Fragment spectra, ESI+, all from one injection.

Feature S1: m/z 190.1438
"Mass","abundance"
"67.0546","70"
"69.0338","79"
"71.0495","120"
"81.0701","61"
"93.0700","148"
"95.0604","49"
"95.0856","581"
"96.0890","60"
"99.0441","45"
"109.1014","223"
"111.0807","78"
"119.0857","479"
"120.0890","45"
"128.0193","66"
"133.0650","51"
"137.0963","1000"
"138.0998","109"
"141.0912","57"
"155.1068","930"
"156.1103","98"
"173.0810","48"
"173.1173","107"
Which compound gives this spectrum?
The ion is C9H20NO3+. Estimated probability 1.00. Eluted at 122 s.
Peak formulas, by exact mass: 173.1173: C9H17O3+ loss of NH3; 155.1068: C9H15O2+ loss of H2O + NH3; 141.0912: C8H13O2+ loss of CH7NO; 137.0963: C9H13O+ loss of 2 H2O + NH3; 119.0857: C9H11+ loss of H9NO3; 111.0807: C7H11O+ loss of C2H9NO2; 109.1014: C8H13+ loss of CH7NO3; 99.0441: C5H7O2+ loss of C4H13NO; 95.0856: C7H11+ loss of C2H9NO3; 93.0700: C7H9+ loss of C2H11NO3; 81.0701: C6H9+; 71.0495: C4H7O+; 69.0338: C4H5O+; 67.0546: C5H7+

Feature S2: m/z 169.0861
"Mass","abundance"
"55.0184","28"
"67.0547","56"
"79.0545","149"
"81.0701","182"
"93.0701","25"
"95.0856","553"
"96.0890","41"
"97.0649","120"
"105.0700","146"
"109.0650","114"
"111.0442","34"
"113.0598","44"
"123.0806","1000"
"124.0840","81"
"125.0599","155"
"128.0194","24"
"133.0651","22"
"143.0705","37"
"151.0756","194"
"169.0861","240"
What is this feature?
The ion is C9H13O3+. Estimated probability 1.00. Eluted at 123 s.
Peak formulas, by exact mass: 169.0861: C9H13O3+ (precursor); 151.0756: C9H11O2+ loss of H2O; 125.0599: C7H9O2+ loss of C2H4O; 123.0806: C8H11O+ loss of CH2O2; 113.0598: C6H9O2+ loss of C3H4O; 109.0650: C7H9O+ loss of C2H4O2; 105.0700: C8H9+ loss of CH2O2 + H2O; 97.0649: C6H9O+ loss of C3H4O2; 95.0856: C7H11+ loss of C2H2O3; 81.0701: C6H9+ loss of C3H4O3; 79.0545: C6H7+ loss of C3H6O3; 67.0547: C5H7+

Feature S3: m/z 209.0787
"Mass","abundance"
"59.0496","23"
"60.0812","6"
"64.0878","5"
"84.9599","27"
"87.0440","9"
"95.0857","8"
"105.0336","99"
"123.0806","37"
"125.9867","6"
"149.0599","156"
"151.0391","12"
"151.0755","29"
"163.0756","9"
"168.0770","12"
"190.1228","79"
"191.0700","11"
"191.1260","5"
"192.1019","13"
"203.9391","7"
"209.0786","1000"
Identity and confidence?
C9H14NaO4+; most likely C9H14O4 as [M+Na]+. No structure assigned. Another ion of the same compound would help confirm this. Estimated probability 0.91. Eluted at 124 s.
Peak formulas, by exact mass: 209.0786: C9H14NaO4+ (precursor); 151.0755: C9H11O2+ loss of H3NaO2; 149.0599: C9H9O2+ loss of H5NaO2; 123.0806: C8H11O+ loss of CH3NaO3; 105.0336: C7H5O+; 95.0857: C7H11+; 87.0440: C4H7O2+; 59.0496: C3H7O+

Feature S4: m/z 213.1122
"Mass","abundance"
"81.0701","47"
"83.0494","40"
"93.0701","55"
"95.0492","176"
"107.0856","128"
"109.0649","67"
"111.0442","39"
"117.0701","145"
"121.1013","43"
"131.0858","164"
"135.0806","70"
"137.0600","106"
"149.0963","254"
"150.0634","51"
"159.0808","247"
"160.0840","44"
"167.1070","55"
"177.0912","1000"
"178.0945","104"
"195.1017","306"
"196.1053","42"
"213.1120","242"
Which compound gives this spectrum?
The ion is C11H17O4+. Estimated probability 1.00. Eluted at 126 s.
Peak formulas, by exact mass: 213.1120: C11H17O4+ (precursor); 195.1017: C11H15O3+ loss of H2O; 177.0912: C11H13O2+ loss of 2 H2O; 167.1070: C10H15O2+ loss of CH2O2; 159.0808: C11H11O+ loss of 3 H2O; 149.0963: C10H13O+ loss of CH2O2 + H2O; 137.0600: C8H9O2+ loss of C3H8O2; 135.0806: C9H11O+ loss of C2H6O3; 131.0858: C10H11+ loss of CH6O4; 121.1013: C9H13+ loss of C2H4O4; 117.0701: C9H9+ loss of C2H8O4; 109.0649: C7H9O+; 107.0856: C8H11+; 95.0492: C6H7O+; 93.0701: C7H9+; 81.0701: C6H9+

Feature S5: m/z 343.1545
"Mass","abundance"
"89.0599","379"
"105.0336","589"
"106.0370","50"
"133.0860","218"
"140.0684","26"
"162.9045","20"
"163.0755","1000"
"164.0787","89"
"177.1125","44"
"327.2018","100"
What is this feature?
The ion is C20H23O5+. Estimated probability 1.00. Eluted at 129 s.
Peak formulas, by exact mass: 163.0755: C10H11O2+; 105.0336: C7H5O+

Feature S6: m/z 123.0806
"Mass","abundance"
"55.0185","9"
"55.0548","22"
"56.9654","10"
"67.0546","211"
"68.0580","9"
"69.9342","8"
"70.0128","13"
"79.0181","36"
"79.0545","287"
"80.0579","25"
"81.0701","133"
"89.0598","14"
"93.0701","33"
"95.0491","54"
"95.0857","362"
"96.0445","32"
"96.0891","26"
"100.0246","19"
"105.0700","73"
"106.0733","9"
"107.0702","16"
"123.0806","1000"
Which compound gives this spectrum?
The ion is C8H11O+. Estimated probability 1.00. Eluted at 129 s.
Peak formulas, by exact mass: 123.0806: C8H11O+ (precursor); 105.0700: C8H9+ loss of H2O; 95.0857: C7H11+ loss of CO; 95.0491: C6H7O+ loss of C2H4; 93.0701: C7H9+ loss of CH2O; 81.0701: C6H9+ loss of C2H2O; 79.0545: C6H7+ loss of C2H4O; 79.0181: C5H3O+ loss of C3H8; 67.0546: C5H7+ loss of C3H4O; 55.0548: C4H7+ loss of C4H4O

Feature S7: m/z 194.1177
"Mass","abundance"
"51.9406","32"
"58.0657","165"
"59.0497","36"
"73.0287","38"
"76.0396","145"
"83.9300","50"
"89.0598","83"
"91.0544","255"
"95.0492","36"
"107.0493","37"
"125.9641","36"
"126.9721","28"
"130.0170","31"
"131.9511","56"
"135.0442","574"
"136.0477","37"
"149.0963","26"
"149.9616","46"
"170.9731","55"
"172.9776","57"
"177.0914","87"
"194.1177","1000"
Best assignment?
The ion is C11H16NO2+. Estimated probability 1.00. Eluted at 129 s.
Peak formulas, by exact mass: 194.1177: C11H16NO2+ (precursor); 177.0914: C11H13O2+ loss of NH3; 149.0963: C10H13O+ loss of CH3NO; 135.0442: C8H7O2+ loss of C3H9N; 107.0493: C7H7O+ loss of C4H9NO; 95.0492: C6H7O+ loss of C5H9NO; 91.0544: C7H7+; 76.0396: C2H6NO2+; 73.0287: C3H5O2+; 59.0497: C3H7O+; 58.0657: C3H8N+

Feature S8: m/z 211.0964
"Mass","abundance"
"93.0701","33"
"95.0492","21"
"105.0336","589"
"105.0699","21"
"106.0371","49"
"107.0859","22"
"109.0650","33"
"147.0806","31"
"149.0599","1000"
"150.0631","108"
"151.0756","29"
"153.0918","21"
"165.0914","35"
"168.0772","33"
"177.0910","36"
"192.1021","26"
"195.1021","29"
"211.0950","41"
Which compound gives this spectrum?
C11H15O4+; most likely C11H14O4 as [M+H]+. No structure assigned. Estimated probability 0.97. Eluted at 131 s.
Candidates for C11H14O4 [M+H]+, with the chance of each: 0.55 2-(2-Hydroxyethoxy)ethyl benzoate, O=C(OCCOCCO)c1ccccc1; 0.45 other
Peak formulas, by exact mass: 211.0950: C11H15O4+ (precursor); 149.0599: C9H9O2+ loss of C2H6O2; 105.0336: C7H5O+

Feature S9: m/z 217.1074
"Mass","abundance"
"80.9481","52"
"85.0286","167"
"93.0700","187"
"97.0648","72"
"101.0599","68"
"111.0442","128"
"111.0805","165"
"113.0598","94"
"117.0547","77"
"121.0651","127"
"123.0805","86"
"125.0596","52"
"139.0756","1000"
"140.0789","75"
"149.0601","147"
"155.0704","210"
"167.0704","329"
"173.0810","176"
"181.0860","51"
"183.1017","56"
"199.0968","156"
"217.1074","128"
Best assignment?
The ion is C10H17O5+. Estimated probability 0.95. Eluted at 132 s.
Peak formulas, by exact mass: 217.1074: C10H17O5+ (precursor); 199.0968: C10H15O4+ loss of H2O; 181.0860: C10H13O3+ loss of 2 H2O; 173.0810: C8H13O4+ loss of C2H4O; 167.0704: C9H11O3+ loss of CH6O2; 155.0704: C8H11O3+ loss of C2H6O2; 149.0601: C9H9O2+ loss of CH8O3; 139.0756: C8H11O2+ loss of C2H6O3; 125.0596: C7H9O2+ loss of C3H8O3; 123.0805: C8H11O+ loss of C2H6O4; 121.0651: C8H9O+ loss of C2H8O4; 117.0547: C5H9O3+; 113.0598: C6H9O2+; 111.0805: C7H11O+; 111.0442: C6H7O2+; 101.0599: C5H9O2+; 97.0648: C6H9O+; 93.0700: C7H9+; 85.0286: C4H5O2+

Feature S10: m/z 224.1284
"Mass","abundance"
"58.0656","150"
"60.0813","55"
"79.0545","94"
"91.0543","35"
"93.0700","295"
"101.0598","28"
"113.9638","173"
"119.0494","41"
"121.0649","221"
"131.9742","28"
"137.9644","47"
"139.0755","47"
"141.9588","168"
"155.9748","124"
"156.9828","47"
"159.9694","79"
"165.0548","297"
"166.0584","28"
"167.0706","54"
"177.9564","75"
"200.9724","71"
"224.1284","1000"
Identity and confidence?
The ion is C12H18NO3+. Estimated probability 1.00. Eluted at 132 s.
Peak formulas, by exact mass: 224.1284: C12H18NO3+ (precursor); 167.0706: C9H11O3+ loss of C3H7N; 165.0548: C9H9O3+ loss of C3H9N; 139.0755: C8H11O2+ loss of C4H7NO; 121.0649: C8H9O+; 119.0494: C8H7O+; 101.0598: C5H9O2+; 93.0700: C7H9+; 91.0543: C7H7+; 79.0545: C6H7+; 60.0813: C3H10N+; 58.0656: C3H8N+

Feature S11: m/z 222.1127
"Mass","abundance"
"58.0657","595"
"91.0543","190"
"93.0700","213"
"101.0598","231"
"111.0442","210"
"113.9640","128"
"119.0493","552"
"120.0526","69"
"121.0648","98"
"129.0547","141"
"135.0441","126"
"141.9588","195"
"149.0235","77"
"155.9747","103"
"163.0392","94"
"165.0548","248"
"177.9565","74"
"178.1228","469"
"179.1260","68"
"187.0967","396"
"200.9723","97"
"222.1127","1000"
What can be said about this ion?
The ion is C12H16NO3+. Estimated probability 1.00. Eluted at 133 s.
Peak formulas, by exact mass: 222.1127: C12H16NO3+ (precursor); 178.1228: C11H16NO+ loss of CO2; 165.0548: C9H9O3+ loss of C3H7N; 163.0392: C9H7O3+ loss of C3H9N; 149.0235: C8H5O3+ loss of C4H11N; 135.0441: C8H7O2+ loss of C4H9NO; 129.0547: C6H9O3+ loss of C6H7N; 121.0648: C8H9O+; 119.0493: C8H7O+; 111.0442: C6H7O2+; 101.0598: C5H9O2+; 93.0700: C7H9+; 91.0543: C7H7+; 58.0657: C3H8N+

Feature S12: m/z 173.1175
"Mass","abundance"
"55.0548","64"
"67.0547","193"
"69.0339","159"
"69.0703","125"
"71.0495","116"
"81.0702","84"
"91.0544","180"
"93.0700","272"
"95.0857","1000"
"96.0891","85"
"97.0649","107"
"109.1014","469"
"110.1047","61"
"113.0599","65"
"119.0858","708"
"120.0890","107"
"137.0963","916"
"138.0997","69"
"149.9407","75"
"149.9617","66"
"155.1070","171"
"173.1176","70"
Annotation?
The ion is C9H17O3+. Estimated probability 0.99. Eluted at 135 s.
Peak formulas, by exact mass: 173.1176: C9H17O3+ (precursor); 155.1070: C9H15O2+ loss of H2O; 137.0963: C9H13O+ loss of 2 H2O; 119.0858: C9H11+ loss of 3 H2O; 113.0599: C6H9O2+ loss of C3H8O; 109.1014: C8H13+ loss of CH2O2 + H2O; 97.0649: C6H9O+ loss of C3H8O2; 95.0857: C7H11+ loss of C2H6O3; 93.0700: C7H9+ loss of C2H8O3; 91.0544: C7H7+ loss of C2H10O3; 81.0702: C6H9+ loss of C3H8O3; 71.0495: C4H7O+; 69.0703: C5H9+; 69.0339: C4H5O+; 67.0547: C5H7+; 55.0548: C4H7+

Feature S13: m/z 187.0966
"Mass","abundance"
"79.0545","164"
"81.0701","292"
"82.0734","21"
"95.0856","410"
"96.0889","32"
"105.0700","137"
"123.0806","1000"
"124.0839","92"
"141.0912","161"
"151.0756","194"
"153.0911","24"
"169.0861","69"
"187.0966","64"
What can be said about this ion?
The ion is C9H15O4+. Estimated probability 1.00. Eluted at 138 s.
Peak formulas, by exact mass: 187.0966: C9H15O4+ (precursor); 169.0861: C9H13O3+ loss of H2O; 151.0756: C9H11O2+ loss of 2 H2O; 141.0912: C8H13O2+ loss of CH2O2; 123.0806: C8H11O+ loss of CH2O2 + H2O; 105.0700: C8H9+ loss of CH6O4; 95.0856: C7H11+ loss of C2H4O4; 81.0701: C6H9+; 79.0545: C6H7+

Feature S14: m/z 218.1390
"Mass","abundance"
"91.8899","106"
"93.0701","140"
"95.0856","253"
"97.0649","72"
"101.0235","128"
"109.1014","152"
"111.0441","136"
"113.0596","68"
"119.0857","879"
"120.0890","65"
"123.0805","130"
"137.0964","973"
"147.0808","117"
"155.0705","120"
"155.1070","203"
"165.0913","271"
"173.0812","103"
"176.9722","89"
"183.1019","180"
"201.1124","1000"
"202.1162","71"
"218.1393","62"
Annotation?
The ion is C10H20NO4+. Estimated probability 1.00. Eluted at 138 s.
Peak formulas, by exact mass: 218.1393: C10H20NO4+ (precursor); 201.1124: C10H17O4+ loss of NH3; 183.1019: C10H15O3+ loss of H2O + NH3; 173.0812: C8H13O4+ loss of C2H7N; 165.0913: C10H13O2+ loss of 2 H2O + NH3; 155.1070: C9H15O2+ loss of CH5NO2; 155.0705: C8H11O3+ loss of C2H9NO; 147.0808: C10H11O+ loss of H9NO3; 137.0964: C9H13O+ loss of CH7NO3; 123.0805: C8H11O+ loss of C2H9NO3; 119.0857: C9H11+ loss of CH9NO4; 113.0596: C6H9O2+; 111.0441: C6H7O2+; 109.1014: C8H13+; 101.0235: C4H5O3+; 97.0649: C6H9O+; 95.0856: C7H11+; 93.0701: C7H9+

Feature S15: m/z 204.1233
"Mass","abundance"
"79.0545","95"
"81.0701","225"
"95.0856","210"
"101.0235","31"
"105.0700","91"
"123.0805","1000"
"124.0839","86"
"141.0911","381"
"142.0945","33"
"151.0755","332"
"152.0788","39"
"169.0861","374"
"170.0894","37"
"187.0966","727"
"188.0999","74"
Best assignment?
The ion is C9H18NO4+. Estimated probability 1.00. Eluted at 139 s.
Peak formulas, by exact mass: 187.0966: C9H15O4+ loss of NH3; 169.0861: C9H13O3+ loss of H2O + NH3; 151.0755: C9H11O2+ loss of 2 H2O + NH3; 141.0911: C8H13O2+ loss of CH5NO2; 123.0805: C8H11O+ loss of CH7NO3; 105.0700: C8H9+ loss of CH9NO4; 95.0856: C7H11+; 81.0701: C6H9+; 79.0545: C6H7+

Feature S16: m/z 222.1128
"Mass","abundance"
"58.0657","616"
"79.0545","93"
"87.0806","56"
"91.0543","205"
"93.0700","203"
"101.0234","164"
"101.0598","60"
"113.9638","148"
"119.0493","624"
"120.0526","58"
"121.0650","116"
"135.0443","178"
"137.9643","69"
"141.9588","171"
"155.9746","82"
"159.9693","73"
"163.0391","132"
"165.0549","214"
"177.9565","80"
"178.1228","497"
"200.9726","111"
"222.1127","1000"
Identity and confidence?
The ion is C12H16NO3+. Estimated probability 1.00. Eluted at 143 s.
Peak formulas, by exact mass: 222.1127: C12H16NO3+ (precursor); 178.1228: C11H16NO+ loss of CO2; 165.0549: C9H9O3+ loss of C3H7N; 163.0391: C9H7O3+ loss of C3H9N; 135.0443: C8H7O2+ loss of C4H9NO; 121.0650: C8H9O+; 119.0493: C8H7O+; 101.0598: C5H9O2+; 101.0234: C4H5O3+; 93.0700: C7H9+; 91.0543: C7H7+; 87.0806: C5H11O+; 79.0545: C6H7+; 58.0657: C3H8N+

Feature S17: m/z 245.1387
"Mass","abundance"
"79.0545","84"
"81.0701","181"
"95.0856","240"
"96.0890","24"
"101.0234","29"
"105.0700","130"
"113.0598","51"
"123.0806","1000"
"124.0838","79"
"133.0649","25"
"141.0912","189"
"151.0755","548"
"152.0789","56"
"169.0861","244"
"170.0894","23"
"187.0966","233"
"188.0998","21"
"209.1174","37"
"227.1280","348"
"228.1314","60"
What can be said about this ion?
C12H21O5+; most likely C12H20O5 as [M+H]+. No structure assigned. Estimated probability 0.73. Eluted at 144 s.
Peak formulas, by exact mass: 227.1280: C12H19O4+ loss of H2O; 187.0966: C9H15O4+ loss of C3H6O; 169.0861: C9H13O3+ loss of C3H8O2; 151.0755: C9H11O2+ loss of C3H10O3; 141.0912: C8H13O2+; 123.0806: C8H11O+; 113.0598: C6H9O2+; 105.0700: C8H9+; 95.0856: C7H11+; 81.0701: C6H9+; 79.0545: C6H7+

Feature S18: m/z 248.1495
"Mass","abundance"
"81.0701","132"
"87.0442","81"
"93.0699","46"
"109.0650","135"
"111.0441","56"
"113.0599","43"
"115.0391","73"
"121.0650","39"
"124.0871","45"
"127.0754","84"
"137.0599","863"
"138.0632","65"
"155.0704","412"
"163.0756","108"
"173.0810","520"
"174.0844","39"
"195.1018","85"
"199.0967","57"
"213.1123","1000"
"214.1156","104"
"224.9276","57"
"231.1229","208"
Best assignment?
C11H22NO5+; most likely C11H18O5 as [M+NH4]+. No structure assigned. Estimated probability 1.00. Eluted at 145 s.
Peak formulas, by exact mass: 231.1229: C11H19O5+ loss of NH3; 213.1123: C11H17O4+ loss of H2O + NH3; 199.0967: C10H15O4+ loss of CH7NO; 195.1018: C11H15O3+ loss of 2 H2O + NH3; 173.0810: C8H13O4+ loss of C3H9NO; 163.0756: C10H11O2+ loss of CH11NO3; 155.0704: C8H11O3+ loss of C3H11NO2; 137.0599: C8H9O2+; 127.0754: C7H11O2+; 115.0391: C5H7O3+; 113.0599: C6H9O2+; 111.0441: C6H7O2+; 109.0650: C7H9O+; 93.0699: C7H9+; 87.0442: C4H7O2+; 81.0701: C6H9+

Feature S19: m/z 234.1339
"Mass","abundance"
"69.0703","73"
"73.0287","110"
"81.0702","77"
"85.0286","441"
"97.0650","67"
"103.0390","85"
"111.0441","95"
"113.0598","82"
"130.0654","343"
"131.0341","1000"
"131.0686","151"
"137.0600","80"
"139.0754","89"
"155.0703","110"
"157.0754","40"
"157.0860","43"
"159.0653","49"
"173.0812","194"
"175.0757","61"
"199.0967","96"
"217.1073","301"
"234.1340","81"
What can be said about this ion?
The ion is C10H20NO5+. Estimated probability 1.00. Eluted at 148 s.
Peak formulas, by exact mass: 234.1340: C10H20NO5+ (precursor); 217.1073: C10H17O5+ loss of NH3; 199.0967: C10H15O4+ loss of H2O + NH3; 173.0812: C8H13O4+ loss of C2H7NO; 159.0653: C7H11O4+ loss of C3H9NO; 157.0860: C8H13O3+ loss of C2H7NO2; 155.0703: C8H11O3+ loss of C2H9NO2; 139.0754: C8H11O2+ loss of C2H9NO3; 137.0600: C8H9O2+ loss of C2H11NO3; 131.0341: C5H7O4+; 113.0598: C6H9O2+; 111.0441: C6H7O2+; 103.0390: C4H7O3+; 97.0650: C6H9O+; 85.0286: C4H5O2+; 81.0702: C6H9+; 73.0287: C3H5O2+; 69.0703: C5H9+

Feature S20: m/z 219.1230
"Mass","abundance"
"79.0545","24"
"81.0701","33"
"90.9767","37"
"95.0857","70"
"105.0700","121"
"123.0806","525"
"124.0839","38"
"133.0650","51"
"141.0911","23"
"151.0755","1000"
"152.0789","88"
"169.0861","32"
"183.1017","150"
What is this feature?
C10H19O5+; most likely C10H18O5 as [M+H]+. No structure assigned. Estimated probability 0.99. Eluted at 150 s.
Peak formulas, by exact mass: 183.1017: C10H15O3+ loss of 2 H2O; 151.0755: C9H11O2+ loss of CH8O3; 133.0650: C9H9O+ loss of CH10O4; 123.0806: C8H11O+ loss of C2H8O4; 105.0700: C8H9+; 95.0857: C7H11+

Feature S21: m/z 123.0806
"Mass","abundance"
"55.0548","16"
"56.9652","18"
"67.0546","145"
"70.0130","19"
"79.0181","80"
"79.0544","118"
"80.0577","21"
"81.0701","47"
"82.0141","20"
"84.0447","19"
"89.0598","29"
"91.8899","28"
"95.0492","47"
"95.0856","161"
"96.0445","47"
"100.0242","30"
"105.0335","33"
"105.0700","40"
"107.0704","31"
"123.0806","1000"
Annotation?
The ion is C8H11O+. Possibly formed in the source. Estimated probability 1.00. Eluted at 150 s.
Peak formulas, by exact mass: 123.0806: C8H11O+ (precursor); 105.0700: C8H9+ loss of H2O; 95.0856: C7H11+ loss of CO; 95.0492: C6H7O+ loss of C2H4; 81.0701: C6H9+ loss of C2H2O; 79.0544: C6H7+ loss of C2H4O; 79.0181: C5H3O+ loss of C3H8; 67.0546: C5H7+ loss of C3H4O; 55.0548: C4H7+ loss of C4H4O

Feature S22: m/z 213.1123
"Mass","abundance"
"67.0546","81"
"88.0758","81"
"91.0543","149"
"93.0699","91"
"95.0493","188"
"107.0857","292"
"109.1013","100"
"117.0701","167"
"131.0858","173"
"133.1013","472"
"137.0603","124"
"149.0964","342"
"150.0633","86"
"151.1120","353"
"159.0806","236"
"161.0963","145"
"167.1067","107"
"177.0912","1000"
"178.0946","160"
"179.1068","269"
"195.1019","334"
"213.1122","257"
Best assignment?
The ion is C11H17O4+. Estimated probability 1.00. Eluted at 153 s.
Peak formulas, by exact mass: 213.1122: C11H17O4+ (precursor); 195.1019: C11H15O3+ loss of H2O; 177.0912: C11H13O2+ loss of 2 H2O; 167.1067: C10H15O2+ loss of CH2O2; 159.0806: C11H11O+ loss of 3 H2O; 151.1120: C10H15O+ loss of CH2O3; 149.0964: C10H13O+ loss of CH2O2 + H2O; 137.0603: C8H9O2+ loss of C3H8O2; 133.1013: C10H13+ loss of CH4O4; 131.0858: C10H11+ loss of CH6O4; 117.0701: C9H9+ loss of C2H8O4; 109.1013: C8H13+; 107.0857: C8H11+; 95.0493: C6H7O+; 93.0699: C7H9+; 91.0543: C7H7+; 67.0546: C5H7+

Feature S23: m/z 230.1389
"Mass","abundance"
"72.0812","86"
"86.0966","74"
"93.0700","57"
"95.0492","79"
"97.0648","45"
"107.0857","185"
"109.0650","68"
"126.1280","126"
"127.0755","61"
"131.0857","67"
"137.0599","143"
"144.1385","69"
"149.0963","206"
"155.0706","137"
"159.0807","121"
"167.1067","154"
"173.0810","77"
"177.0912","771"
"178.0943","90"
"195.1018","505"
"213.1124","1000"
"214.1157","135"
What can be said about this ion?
The ion is C11H20NO4+. Estimated probability 1.00. Eluted at 154 s.
Peak formulas, by exact mass: 213.1124: C11H17O4+ loss of NH3; 195.1018: C11H15O3+ loss of H2O + NH3; 177.0912: C11H13O2+ loss of 2 H2O + NH3; 173.0810: C8H13O4+ loss of C3H7N; 167.1067: C10H15O2+ loss of CH5NO2; 159.0807: C11H11O+ loss of H9NO3; 155.0706: C8H11O3+ loss of C3H9NO; 149.0963: C10H13O+ loss of CH7NO3; 137.0599: C8H9O2+ loss of C3H11NO2; 131.0857: C10H11+ loss of CH9NO4; 127.0755: C7H11O2+; 109.0650: C7H9O+; 107.0857: C8H11+; 97.0648: C6H9O+; 95.0492: C6H7O+; 93.0700: C7H9+

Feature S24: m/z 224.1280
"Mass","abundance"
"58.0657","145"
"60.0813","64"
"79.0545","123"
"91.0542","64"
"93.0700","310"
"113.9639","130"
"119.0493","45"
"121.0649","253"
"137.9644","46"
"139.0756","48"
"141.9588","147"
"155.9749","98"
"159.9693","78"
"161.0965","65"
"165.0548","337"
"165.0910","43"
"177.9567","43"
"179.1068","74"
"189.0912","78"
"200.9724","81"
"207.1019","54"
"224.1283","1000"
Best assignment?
The ion is C12H18NO3+. Estimated probability 1.00. Eluted at 154 s.
Peak formulas, by exact mass: 224.1283: C12H18NO3+ (precursor); 207.1019: C12H15O3+ loss of NH3; 189.0912: C12H13O2+ loss of H2O + NH3; 179.1068: C11H15O2+ loss of CH3NO; 165.0910: C10H13O2+ loss of C2H5NO; 165.0548: C9H9O3+ loss of C3H9N; 161.0965: C11H13O+ loss of CH5NO2; 139.0756: C8H11O2+ loss of C4H7NO; 121.0649: C8H9O+; 119.0493: C8H7O+; 93.0700: C7H9+; 91.0542: C7H7+; 79.0545: C6H7+; 60.0813: C3H10N+; 58.0657: C3H8N+

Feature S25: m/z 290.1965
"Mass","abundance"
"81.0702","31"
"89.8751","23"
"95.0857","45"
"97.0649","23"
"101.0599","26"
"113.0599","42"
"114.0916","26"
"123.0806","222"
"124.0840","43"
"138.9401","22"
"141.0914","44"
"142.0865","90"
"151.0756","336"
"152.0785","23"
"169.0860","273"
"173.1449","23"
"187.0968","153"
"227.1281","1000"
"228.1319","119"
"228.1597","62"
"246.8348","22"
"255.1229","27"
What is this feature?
C14H28NO5+; most likely C14H24O5 as [M+NH4]+. No structure assigned. Estimated probability 0.91. Eluted at 157 s.
Peak formulas, by exact mass: 228.1597: C12H22NO3+ loss of C2H6O2; 227.1281: C12H19O4+ loss of C2H9NO; 187.0968: C9H15O4+; 151.0756: C9H11O2+; 141.0914: C8H13O2+; 123.0806: C8H11O+; 113.0599: C6H9O2+; 95.0857: C7H11+

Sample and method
Source: Mus musculus
Mass spectrometer: Q Exactive
Material: serum
Method: C18 positive mode DDA Q Exactive
Title: Maternal Infant Mouse Antibiotics
